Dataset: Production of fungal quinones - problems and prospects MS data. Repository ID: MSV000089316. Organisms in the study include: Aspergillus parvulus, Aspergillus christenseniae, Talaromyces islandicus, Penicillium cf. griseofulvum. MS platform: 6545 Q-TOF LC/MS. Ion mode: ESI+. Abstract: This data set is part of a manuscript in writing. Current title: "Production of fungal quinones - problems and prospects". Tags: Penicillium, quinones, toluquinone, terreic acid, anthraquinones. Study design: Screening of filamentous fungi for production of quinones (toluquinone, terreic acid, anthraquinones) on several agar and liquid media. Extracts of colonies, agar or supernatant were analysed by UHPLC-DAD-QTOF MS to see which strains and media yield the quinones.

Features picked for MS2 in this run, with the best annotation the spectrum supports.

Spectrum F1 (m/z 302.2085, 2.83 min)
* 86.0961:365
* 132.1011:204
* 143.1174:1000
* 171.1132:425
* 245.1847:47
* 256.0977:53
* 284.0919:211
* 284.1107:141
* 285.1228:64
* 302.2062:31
C14H28N3O4+; most likely C14H27N3O4 as [M+H]+. No structure assigned.
Peak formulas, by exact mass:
86.0961 C5H12N+
132.1011 C6H14NO2+
143.1174 C7H15N2O+
171.1132 C8H15N2O2+
245.1847 C12H25N2O3+ loss of C2H3NO
302.2062 C14H28N3O4+ precursor

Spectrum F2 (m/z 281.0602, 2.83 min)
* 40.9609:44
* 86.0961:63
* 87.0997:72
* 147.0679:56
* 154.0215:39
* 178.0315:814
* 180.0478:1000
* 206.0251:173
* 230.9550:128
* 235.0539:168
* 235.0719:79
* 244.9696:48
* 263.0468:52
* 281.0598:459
C12H13N2O4S+; most likely C12H12N2O4S as [M+H]+. No structure assigned.
Peak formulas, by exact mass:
178.0315 C9H8NOS+
180.0478 C9H10NOS+
206.0251 C10H8NO2S+ loss of C2H5NO2
235.0539 C11H11N2O2S+ loss of CH2O2
235.0719 C11H11N2O4+ loss of CH2S
263.0468 C12H11N2O3S+ loss of H2O
281.0598 C12H13N2O4S+ precursor

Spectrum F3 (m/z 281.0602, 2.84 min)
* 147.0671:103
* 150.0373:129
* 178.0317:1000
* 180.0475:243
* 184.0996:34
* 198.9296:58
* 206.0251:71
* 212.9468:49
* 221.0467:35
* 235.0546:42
C12H13N2O4S+; most likely C12H12N2O4S as [M+H]+. No structure assigned. Class: Carboxylic acids and derivatives.
Structure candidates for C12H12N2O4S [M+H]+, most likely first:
O=C(O)CNC(=O)C1CSC(c2ccccc2O)=N1 (in silico), p=0.15
none of these, p=0.85
Peak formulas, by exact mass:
147.0671 C9H9NO+•
150.0373 C8H8NS+
178.0317 C9H8NOS+
180.0475 C9H10NOS+
206.0251 C10H8NO2S+ loss of C2H5NO2

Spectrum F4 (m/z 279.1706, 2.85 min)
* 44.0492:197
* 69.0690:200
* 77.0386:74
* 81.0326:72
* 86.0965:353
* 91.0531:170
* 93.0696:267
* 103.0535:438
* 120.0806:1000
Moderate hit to H-Leu-Phe-OH, CC(C)CC(N)C(=O)NC(Cc1ccccc1)C(=O)O; C15H22N2O3 as [M+H]+. The formula is firmer than the structure. Belongs to Organic acids and derivatives / Carboxylic acids and derivatives.
Peak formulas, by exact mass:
44.0492 C2H6N+
77.0386 C6H5+
86.0965 C5H12N+
91.0531 C7H7+
93.0696 C7H9+
103.0535 C8H7+
120.0806 C8H10N+

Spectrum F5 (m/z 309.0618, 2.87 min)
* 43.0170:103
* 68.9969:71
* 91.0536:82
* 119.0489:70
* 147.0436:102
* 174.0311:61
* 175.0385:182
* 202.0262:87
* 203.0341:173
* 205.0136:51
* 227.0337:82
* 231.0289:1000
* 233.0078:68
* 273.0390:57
C14H13O8+; most likely C14H12O8 as [M+H]+. No structure assigned.
Structure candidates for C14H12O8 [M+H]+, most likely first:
CC(=O)CC(O)c1coc2cc(O)c(O)c(C(=O)O)c2c1=O, p=0.35
none of these, p=0.65
Peak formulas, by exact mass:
43.0170 C2H3O+
68.9969 C3HO2+
91.0536 C7H7+
119.0489 C8H7O+
147.0436 C9H7O2+
175.0385 C10H7O3+
203.0341 C11H7O4+
227.0337 C13H7O4+ loss of CH6O4
231.0289 C12H7O5+ loss of C2H6O3
273.0390 C14H9O6+ loss of 2 H2O

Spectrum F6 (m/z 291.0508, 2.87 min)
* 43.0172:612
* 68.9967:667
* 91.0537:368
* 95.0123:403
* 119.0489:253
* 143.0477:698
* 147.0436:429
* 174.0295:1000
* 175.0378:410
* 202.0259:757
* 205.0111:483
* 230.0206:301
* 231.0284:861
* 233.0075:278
Ion formula C14H11O7+; adduct and structure open.
Peak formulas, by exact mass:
43.0172 C2H3O+
68.9967 C3HO2+
91.0537 C7H7+
95.0123 C5H3O2+
119.0489 C8H7O+
143.0477 C10H7O+
147.0436 C9H7O2+
174.0295 C10H6O3+•
175.0378 C10H7O3+
202.0259 C11H6O4+•
231.0284 C12H7O5+ loss of C2H4O2

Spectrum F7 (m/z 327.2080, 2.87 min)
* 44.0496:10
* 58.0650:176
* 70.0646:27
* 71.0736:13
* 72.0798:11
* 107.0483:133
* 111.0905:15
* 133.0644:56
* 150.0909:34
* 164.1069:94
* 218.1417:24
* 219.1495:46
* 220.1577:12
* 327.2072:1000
Ion formula C20H27N2O2+; adduct and structure open.
Peak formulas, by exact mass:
44.0496 C2H6N+
58.0650 C3H8N+
70.0646 C4H8N+
72.0798 C4H10N+
107.0483 C7H7O+
111.0905 C6H11N2+
133.0644 C9H9O+
150.0909 C9H12NO+
164.1069 C10H14NO+
218.1417 C13H18N2O+•
219.1495 C13H19N2O+
327.2072 C20H27N2O2+ precursor

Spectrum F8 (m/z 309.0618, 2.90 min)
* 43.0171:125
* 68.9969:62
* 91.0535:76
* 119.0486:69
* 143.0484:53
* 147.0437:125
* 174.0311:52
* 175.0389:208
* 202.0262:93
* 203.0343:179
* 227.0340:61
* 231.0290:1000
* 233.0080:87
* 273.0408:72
C14H13O8+; most likely C14H12O8 as [M+H]+. No structure assigned.
Structure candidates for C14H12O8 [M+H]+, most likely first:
CC(=O)CC(O)c1coc2cc(O)c(O)c(C(=O)O)c2c1=O, p=0.35
none of these, p=0.65
Peak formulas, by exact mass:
43.0171 C2H3O+
68.9969 C3HO2+
91.0535 C7H7+
119.0486 C8H7O+
143.0484 C10H7O+
147.0437 C9H7O2+
175.0389 C10H7O3+
203.0343 C11H7O4+
227.0340 C13H7O4+ loss of CH6O4
231.0290 C12H7O5+ loss of C2H6O3

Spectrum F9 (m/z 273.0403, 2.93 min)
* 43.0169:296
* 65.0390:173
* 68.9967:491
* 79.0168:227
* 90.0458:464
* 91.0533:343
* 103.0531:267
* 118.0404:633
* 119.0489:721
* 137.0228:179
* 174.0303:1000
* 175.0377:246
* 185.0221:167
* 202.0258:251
Ion formula C14H9O6+; adduct and structure open.
Peak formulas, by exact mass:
43.0169 C2H3O+
68.9967 C3HO2+
79.0168 C5H3O+
118.0404 C8H6O+•
137.0228 C7H5O3+
174.0303 C10H6O3+•
175.0377 C10H7O3+ loss of C4H2O3
202.0258 C11H6O4+•

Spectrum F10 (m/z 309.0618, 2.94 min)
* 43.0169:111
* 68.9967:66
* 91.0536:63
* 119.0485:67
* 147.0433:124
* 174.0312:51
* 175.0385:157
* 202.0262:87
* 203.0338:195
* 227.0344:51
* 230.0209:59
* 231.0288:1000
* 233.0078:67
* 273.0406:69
C14H13O8+; most likely C14H12O8 as [M+H]+. No structure assigned.
Structure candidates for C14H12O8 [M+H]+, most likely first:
CC(=O)CC(O)c1coc2cc(O)c(O)c(C(=O)O)c2c1=O, p=0.35
none of these, p=0.65
Peak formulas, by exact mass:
43.0169 C2H3O+
68.9967 C3HO2+
91.0536 C7H7+
119.0485 C8H7O+
147.0433 C9H7O2+
175.0385 C10H7O3+
203.0338 C11H7O4+
227.0344 C13H7O4+ loss of CH6O4
231.0288 C12H7O5+ loss of C2H6O3

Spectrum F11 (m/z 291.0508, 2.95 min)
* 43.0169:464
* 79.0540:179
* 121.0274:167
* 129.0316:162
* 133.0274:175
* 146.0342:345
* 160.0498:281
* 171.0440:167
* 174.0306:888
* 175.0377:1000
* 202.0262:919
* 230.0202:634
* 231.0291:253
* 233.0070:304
C14H11O7+; most likely C14H10O7 as [M+H]+. No structure assigned.
Peak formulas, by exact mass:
43.0169 C2H3O+
79.0540 C6H7+
121.0274 C7H5O2+
133.0274 C8H5O2+
171.0440 C11H7O2+
174.0306 C10H6O3+•
175.0377 C10H7O3+
202.0262 C11H6O4+•
231.0291 C12H7O5+ loss of C2H4O2

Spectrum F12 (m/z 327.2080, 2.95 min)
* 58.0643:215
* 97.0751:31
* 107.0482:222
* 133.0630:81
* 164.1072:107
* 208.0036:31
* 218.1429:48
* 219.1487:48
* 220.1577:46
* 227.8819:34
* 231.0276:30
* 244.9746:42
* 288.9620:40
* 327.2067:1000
C20H27N2O2+; most likely C20H26N2O2 as [M+H]+. No structure assigned.
Structure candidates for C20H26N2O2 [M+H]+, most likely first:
CN1CC(Cc2ccc(O)cc2)N(C)CC1Cc1ccc(O)cc1, p=0.23
none of these, p=0.77
Peak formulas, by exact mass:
58.0643 C3H8N+
97.0751 C5H9N2+
107.0482 C7H7O+
164.1072 C10H14NO+
219.1487 C13H19N2O+
220.1577 C13H20N2O+•
327.2067 C20H27N2O2+ precursor

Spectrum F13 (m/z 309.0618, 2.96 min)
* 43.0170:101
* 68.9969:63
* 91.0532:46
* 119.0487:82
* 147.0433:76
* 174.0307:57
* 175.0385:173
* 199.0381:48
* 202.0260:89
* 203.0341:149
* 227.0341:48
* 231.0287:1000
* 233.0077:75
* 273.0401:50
C14H13O8+; most likely C14H12O8 as [M+H]+. No structure assigned.
Structure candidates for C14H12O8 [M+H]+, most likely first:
CC(=O)CC(O)c1coc2cc(O)c(O)c(C(=O)O)c2c1=O, p=0.35
none of these, p=0.65
Peak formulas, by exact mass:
43.0170 C2H3O+
68.9969 C3HO2+
91.0532 C7H7+
119.0487 C8H7O+
147.0433 C9H7O2+
175.0385 C10H7O3+
199.0381 C12H7O3+
203.0341 C11H7O4+
227.0341 C13H7O4+ loss of CH6O4
231.0287 C12H7O5+ loss of C2H6O3
273.0401 C14H9O6+ loss of 2 H2O

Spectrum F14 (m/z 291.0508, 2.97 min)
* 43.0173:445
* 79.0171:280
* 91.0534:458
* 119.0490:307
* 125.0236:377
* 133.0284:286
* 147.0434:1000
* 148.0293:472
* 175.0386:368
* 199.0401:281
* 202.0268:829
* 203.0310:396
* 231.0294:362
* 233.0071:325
C14H11O7+; most likely C14H10O7 as [M+H]+. No structure assigned.
Structure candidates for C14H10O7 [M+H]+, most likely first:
Citromycetin, Cc1cc(=O)c2c(o1)-c1c(cc(O)c(O)c1C(=O)O)OC2, p=0.06
COc1oc(C)c2c1C(=O)c1c(O)c(O)cc(O)c1C2=O, p=0.05
none of these, p=0.89
Peak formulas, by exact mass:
43.0173 C2H3O+
79.0171 C5H3O+
91.0534 C7H7+
119.0490 C8H7O+
125.0236 C6H5O3+
133.0284 C8H5O2+
147.0434 C9H7O2+
175.0386 C10H7O3+
202.0268 C11H6O4+•
231.0294 C12H7O5+ loss of C2H4O2

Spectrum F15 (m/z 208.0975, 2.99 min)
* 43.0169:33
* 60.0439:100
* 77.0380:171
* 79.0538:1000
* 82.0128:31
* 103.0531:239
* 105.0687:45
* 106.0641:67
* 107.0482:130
Ion formula C11H14NO3+; adduct and structure open. Class: Phenylpropanoic acids.
Peak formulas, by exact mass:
60.0439 C2H6NO+
77.0380 C6H5+
79.0538 C6H7+
103.0531 C8H7+
105.0687 C8H9+
106.0641 C7H8N+
107.0482 C7H7O+

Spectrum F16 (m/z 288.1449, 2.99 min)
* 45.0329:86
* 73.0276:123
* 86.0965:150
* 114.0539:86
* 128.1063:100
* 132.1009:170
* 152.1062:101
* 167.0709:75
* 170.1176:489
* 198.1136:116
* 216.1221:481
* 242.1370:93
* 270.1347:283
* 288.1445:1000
C13H22NO6+; most likely C13H21NO6 as [M+H]+. No structure assigned. Class: Carboxylic acids and derivatives.
Peak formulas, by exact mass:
45.0329 C2H5O+
73.0276 C3H5O2+
86.0965 C5H12N+
114.0539 C5H8NO2+
128.1063 C7H14NO+
132.1009 C6H14NO2+
152.1062 C9H14NO+
170.1176 C9H16NO2+
216.1221 C10H18NO4+ loss of C3H4O2
242.1370 C12H20NO4+ loss of CH2O2
288.1445 C13H22NO6+ precursor

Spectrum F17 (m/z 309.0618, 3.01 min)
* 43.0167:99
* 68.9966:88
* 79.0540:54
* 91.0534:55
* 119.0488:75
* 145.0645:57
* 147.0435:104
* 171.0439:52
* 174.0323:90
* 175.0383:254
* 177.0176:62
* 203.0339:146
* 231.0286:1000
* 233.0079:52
C14H13O8+; most likely C14H12O8 as [M+H]+. No structure assigned.
Structure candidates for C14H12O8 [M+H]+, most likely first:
CC(=O)CC(O)c1coc2cc(O)c(O)c(C(=O)O)c2c1=O, p=0.35
none of these, p=0.65
Peak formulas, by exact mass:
43.0167 C2H3O+
68.9966 C3HO2+
79.0540 C6H7+
91.0534 C7H7+
119.0488 C8H7O+
145.0645 C10H9O+
147.0435 C9H7O2+
171.0439 C11H7O2+
175.0383 C10H7O3+
177.0176 C9H5O4+
203.0339 C11H7O4+
231.0286 C12H7O5+ loss of C2H6O3

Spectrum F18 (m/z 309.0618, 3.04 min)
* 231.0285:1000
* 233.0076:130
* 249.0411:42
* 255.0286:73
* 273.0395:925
C14H13O8+; most likely C14H12O8 as [M+H]+. No structure assigned.
Peak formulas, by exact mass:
231.0285 C12H7O5+ loss of C2H6O3
273.0395 C14H9O6+ loss of 2 H2O

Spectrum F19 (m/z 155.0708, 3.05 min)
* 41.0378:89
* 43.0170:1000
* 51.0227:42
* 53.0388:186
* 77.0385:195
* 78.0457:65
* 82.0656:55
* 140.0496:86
C8H11O3+; most likely C8H10O3 as [M+H]+. No structure assigned.
Structure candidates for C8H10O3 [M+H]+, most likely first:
3-(3-oxobutyl)-2H-furan-5-one, CC(=O)CCC1=CC(=O)OC1, p=0.15
4-hydroxy-3,5,6-trimethyl-2H-pyran-2-one, Cc1oc(=O)c(C)c(O)c1C, p=0.03
none of these, p=0.82
Peak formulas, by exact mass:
41.0378 C3H5+
43.0170 C2H3O+
51.0227 C4H3+
53.0388 C4H5+
77.0385 C6H5+ loss of C2H6O3

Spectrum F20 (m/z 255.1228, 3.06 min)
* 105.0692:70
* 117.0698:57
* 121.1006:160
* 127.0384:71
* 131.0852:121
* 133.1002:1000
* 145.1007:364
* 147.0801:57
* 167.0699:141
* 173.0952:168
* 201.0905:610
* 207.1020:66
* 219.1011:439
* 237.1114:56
C13H19O5+; most likely C13H18O5 as [M+H]+. No structure assigned.
Peak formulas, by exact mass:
105.0692 C8H9+
117.0698 C9H9+
121.1006 C9H13+
127.0384 C6H7O3+
131.0852 C10H11+
133.1002 C10H13+
145.1007 C11H13+
147.0801 C10H11O+
167.0699 C9H11O3+ loss of C4H8O2
173.0952 C12H13O+ loss of CH6O4
201.0905 C13H13O2+ loss of 3 H2O
207.1020 C12H15O3+ loss of CH4O2
219.1011 C13H15O3+ loss of 2 H2O
237.1114 C13H17O4+ loss of H2O

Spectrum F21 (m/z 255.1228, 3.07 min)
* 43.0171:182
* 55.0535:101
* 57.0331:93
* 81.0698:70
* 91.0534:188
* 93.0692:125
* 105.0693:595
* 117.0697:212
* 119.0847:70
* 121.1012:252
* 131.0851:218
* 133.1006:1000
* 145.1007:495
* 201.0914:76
C13H19O5+; most likely C13H18O5 as [M+H]+. No structure assigned.
Peak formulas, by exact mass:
43.0171 C2H3O+
55.0535 C4H7+
57.0331 C3H5O+
81.0698 C6H9+
91.0534 C7H7+
93.0692 C7H9+
105.0693 C8H9+
117.0697 C9H9+
119.0847 C9H11+
121.1012 C9H13+
131.0851 C10H11+
133.1006 C10H13+
145.1007 C11H13+
201.0914 C13H13O2+ loss of 3 H2O

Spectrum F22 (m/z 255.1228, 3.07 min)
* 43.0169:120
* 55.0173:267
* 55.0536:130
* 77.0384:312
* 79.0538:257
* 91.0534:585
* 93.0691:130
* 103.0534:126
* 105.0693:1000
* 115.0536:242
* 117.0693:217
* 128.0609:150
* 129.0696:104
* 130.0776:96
C13H19O5+; most likely C13H18O5 as [M+H]+. No structure assigned.
Peak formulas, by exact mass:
43.0169 C2H3O+
55.0173 C3H3O+
55.0536 C4H7+
77.0384 C6H5+
79.0538 C6H7+
91.0534 C7H7+
93.0691 C7H9+
103.0534 C8H7+
105.0693 C8H9+
115.0536 C9H7+
117.0693 C9H9+
128.0609 C10H8+•
129.0696 C10H9+

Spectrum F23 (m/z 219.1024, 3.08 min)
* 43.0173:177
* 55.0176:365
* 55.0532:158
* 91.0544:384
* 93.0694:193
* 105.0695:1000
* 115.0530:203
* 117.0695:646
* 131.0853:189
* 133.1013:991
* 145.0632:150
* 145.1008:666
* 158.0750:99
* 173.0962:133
Ion formula C13H15O3+; adduct and structure open.
Peak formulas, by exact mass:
43.0173 C2H3O+
55.0176 C3H3O+
55.0532 C4H7+
91.0544 C7H7+
93.0694 C7H9+
105.0695 C8H9+
115.0530 C9H7+
117.0695 C9H9+
131.0853 C10H11+ loss of C3H4O3
133.1013 C10H13+ loss of C3H2O3
145.0632 C10H9O+ loss of C3H6O2
145.1008 C11H13+ loss of C2H2O3
173.0962 C12H13O+ loss of CH2O2

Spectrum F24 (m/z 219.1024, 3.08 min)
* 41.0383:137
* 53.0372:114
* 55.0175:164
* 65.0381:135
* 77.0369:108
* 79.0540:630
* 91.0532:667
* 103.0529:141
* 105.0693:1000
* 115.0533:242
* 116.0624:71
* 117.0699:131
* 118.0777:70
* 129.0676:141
Ion formula C13H15O3+; adduct and structure open.
Peak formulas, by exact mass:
41.0383 C3H5+
53.0372 C4H5+
55.0175 C3H3O+
65.0381 C5H5+
79.0540 C6H7+
91.0532 C7H7+
103.0529 C8H7+
105.0693 C8H9+
115.0533 C9H7+
117.0699 C9H9+

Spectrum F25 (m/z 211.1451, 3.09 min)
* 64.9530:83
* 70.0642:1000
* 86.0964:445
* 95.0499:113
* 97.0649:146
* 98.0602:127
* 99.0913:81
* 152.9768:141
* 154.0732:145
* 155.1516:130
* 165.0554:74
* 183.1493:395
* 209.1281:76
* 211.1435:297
[M+H]+ of C11H18N2O2. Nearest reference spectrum Cyclo(proline-leucine), CC(C)CC1NC(=O)C2CCCN2C1=O; the fit is partial, so an isomer is as likely. Compound class: Organic acids and derivatives > Carboxylic acids and derivatives.
Peak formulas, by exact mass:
70.0642 C4H8N+
86.0964 C5H12N+
98.0602 C5H8NO+
154.0732 C7H10N2O2+•
183.1493 C10H19N2O+ loss of CO
211.1435 C11H19N2O2+ precursor

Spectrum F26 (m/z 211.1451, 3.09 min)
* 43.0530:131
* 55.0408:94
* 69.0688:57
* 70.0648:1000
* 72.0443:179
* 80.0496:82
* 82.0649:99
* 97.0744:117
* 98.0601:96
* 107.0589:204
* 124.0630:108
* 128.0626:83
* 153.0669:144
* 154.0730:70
Formula C11H18N2O2, ion [M+H]+. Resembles Cyclo(proline-leucine) (O=C1NC(CC(C)C)C(=O)N2CCCC12) but not peak for peak; possibly an isomer. (Carboxylic acids and derivatives).
Peak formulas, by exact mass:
43.0530 C3H7+
69.0688 C5H9+
70.0648 C4H8N+
72.0443 C3H6NO+
82.0649 C5H8N+
98.0601 C5H8NO+

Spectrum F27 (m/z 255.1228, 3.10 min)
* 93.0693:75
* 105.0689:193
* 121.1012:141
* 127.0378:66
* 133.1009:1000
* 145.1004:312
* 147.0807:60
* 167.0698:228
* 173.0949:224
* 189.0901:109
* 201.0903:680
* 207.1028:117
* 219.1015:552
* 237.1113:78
C13H19O5+; most likely C13H18O5 as [M+H]+. No structure assigned.
Peak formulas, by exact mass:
93.0693 C7H9+
105.0689 C8H9+
121.1012 C9H13+
127.0378 C6H7O3+
133.1009 C10H13+
145.1004 C11H13+
147.0807 C10H11O+
167.0698 C9H11O3+ loss of C4H8O2
173.0949 C12H13O+ loss of CH6O4
189.0901 C12H13O2+ loss of CH6O3
201.0903 C13H13O2+ loss of 3 H2O
219.1015 C13H15O3+ loss of 2 H2O
237.1113 C13H17O4+ loss of H2O

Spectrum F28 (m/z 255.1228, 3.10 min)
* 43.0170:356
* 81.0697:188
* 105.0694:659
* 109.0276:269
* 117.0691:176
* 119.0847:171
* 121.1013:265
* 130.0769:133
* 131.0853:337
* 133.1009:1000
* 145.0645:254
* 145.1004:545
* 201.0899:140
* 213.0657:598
C13H19O5+; most likely C13H18O5 as [M+H]+. No structure assigned.
Peak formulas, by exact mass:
43.0170 C2H3O+
81.0697 C6H9+
105.0694 C8H9+
109.0276 C6H5O2+
117.0691 C9H9+
119.0847 C9H11+
121.1013 C9H13+
130.0769 C10H10+•
131.0853 C10H11+
133.1009 C10H13+
145.0645 C10H9O+
145.1004 C11H13+
201.0899 C13H13O2+ loss of 3 H2O

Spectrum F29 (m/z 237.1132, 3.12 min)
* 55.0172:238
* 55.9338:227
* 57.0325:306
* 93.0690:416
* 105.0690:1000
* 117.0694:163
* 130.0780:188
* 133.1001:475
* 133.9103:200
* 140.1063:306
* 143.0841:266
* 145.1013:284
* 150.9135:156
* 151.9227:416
Ion formula C13H17O4+; adduct and structure open.
Peak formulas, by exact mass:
55.0172 C3H3O+
57.0325 C3H5O+
93.0690 C7H9+
105.0690 C8H9+
117.0694 C9H9+
130.0780 C10H10+•
133.1001 C10H13+
143.0841 C11H11+ loss of C2H6O4
145.1013 C11H13+ loss of C2H4O4

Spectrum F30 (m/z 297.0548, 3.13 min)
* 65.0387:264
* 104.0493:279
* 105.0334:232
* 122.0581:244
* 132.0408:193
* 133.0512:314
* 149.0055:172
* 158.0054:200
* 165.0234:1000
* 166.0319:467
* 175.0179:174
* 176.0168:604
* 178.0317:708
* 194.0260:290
C12H13N2O5S+; most likely C12H12N2O5S as [M+H]+. No structure assigned. Class: Carboxylic acids and derivatives.
Structure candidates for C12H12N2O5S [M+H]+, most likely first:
NC(Cc1cc(O)c2c(c1)SCC(C(=O)O)=N2)C(=O)O, p=0.07
O=C(O)CNC(=O)C(O)Cc1cc(O)c2ncsc2c1 (in silico), p=0.04
O=CCNC(=O)OCCc1ccc(O)c2[nH]c(=O)sc12, p=0.04
none of these, p=0.85
Peak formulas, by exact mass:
65.0387 C5H5+
104.0493 C7H6N+
105.0334 C7H5O+
133.0512 C8H7NO+•
149.0055 C8H5OS+
165.0234 C8H7NOS+•
166.0319 C8H8NOS+
176.0168 C9H6NOS+
178.0317 C9H8NOS+
194.0260 C9H8NO2S+

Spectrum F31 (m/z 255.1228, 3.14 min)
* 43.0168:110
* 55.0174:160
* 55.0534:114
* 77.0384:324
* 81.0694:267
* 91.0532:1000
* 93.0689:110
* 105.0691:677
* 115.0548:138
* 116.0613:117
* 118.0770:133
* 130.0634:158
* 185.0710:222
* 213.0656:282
C13H19O5+; most likely C13H18O5 as [M+H]+. No structure assigned.
Peak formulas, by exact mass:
43.0168 C2H3O+
55.0174 C3H3O+
55.0534 C4H7+
77.0384 C6H5+
81.0694 C6H9+
91.0532 C7H7+
93.0689 C7H9+
105.0691 C8H9+
115.0548 C9H7+
116.0613 C9H8+•
118.0770 C9H10+•

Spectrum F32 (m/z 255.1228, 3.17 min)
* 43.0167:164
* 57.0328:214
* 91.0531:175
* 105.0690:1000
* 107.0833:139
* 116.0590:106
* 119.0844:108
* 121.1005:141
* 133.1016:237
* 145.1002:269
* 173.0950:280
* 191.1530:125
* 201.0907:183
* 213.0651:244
C13H19O5+; most likely C13H18O5 as [M+H]+. No structure assigned.
Peak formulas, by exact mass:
43.0167 C2H3O+
57.0328 C3H5O+
91.0531 C7H7+
105.0690 C8H9+
119.0844 C9H11+
121.1005 C9H13+
133.1016 C10H13+
145.1002 C11H13+
173.0950 C12H13O+ loss of CH6O4
201.0907 C13H13O2+ loss of 3 H2O

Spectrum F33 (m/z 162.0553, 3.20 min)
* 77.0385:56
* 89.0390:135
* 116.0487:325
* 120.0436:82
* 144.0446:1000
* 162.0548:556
C9H8NO2+; most likely C9H7NO2 as [M+H]+. No structure assigned.
Structure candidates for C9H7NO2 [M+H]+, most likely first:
2,4-Quinolinediol, Oc1cc(O)c2ccccc2n1, p=0.21
2,8-Quinolinediol, O=c1ccc2cccc(O)c2[nH]1, p=0.06
quinoline-2,6-diol, Oc1ccc2nc(O)ccc2c1, p=0.04
7-hydroxy-1H-quinolin-2-one, O=c1ccc2ccc(O)cc2[nH]1, p=0.04
none of these, p=0.65
Peak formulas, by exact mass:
77.0385 C6H5+ loss of C3H3NO2
89.0390 C7H5+ loss of C2H3NO2
116.0487 C8H6N+ loss of CH2O2
120.0436 C7H6NO+ loss of C2H2O
144.0446 C9H6NO+ loss of H2O
162.0548 C9H8NO2+ precursor
